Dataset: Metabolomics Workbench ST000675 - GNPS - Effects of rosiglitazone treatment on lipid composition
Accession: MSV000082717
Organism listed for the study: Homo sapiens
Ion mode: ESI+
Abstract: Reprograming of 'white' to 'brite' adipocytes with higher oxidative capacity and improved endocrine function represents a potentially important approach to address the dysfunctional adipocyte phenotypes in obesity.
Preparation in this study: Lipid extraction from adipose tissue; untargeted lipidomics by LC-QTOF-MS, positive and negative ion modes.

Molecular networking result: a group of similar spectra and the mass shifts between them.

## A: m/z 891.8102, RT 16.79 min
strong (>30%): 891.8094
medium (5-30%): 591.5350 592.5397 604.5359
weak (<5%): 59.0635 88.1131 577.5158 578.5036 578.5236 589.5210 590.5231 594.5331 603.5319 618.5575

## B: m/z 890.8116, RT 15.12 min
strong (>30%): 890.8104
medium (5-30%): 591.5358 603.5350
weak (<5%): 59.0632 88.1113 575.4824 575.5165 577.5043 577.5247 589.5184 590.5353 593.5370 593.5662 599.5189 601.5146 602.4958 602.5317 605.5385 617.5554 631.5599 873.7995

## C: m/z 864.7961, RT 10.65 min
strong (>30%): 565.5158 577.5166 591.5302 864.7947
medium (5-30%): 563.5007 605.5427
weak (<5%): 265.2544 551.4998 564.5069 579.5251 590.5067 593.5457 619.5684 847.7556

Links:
B vs C: delta m/z 26.0156, +C2H2
A vs B: delta m/z 0.9986, +N -CH

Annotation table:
C: Assigned ions: 591.5302 C38H71O4+, 577.5166 C37H69O4+, 565.5158 C36H69O4+, 563.5007 C36H67O4+. Lipid: TG 51:1 (C54H102O6, [M+NH4]+).
B: Level 3: C56H104O6 | [M+NH4]+ | TG 53:2 or isomer. Sum composition; the individual chains are not resolved.
A: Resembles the [M+NH4]+ spectrum of TG 51:2 (m/z 862.7858); the precursor differs by +CH3N. Formula C55H103NO6, [M+NH4]+. Treat the relationship as a lead only.
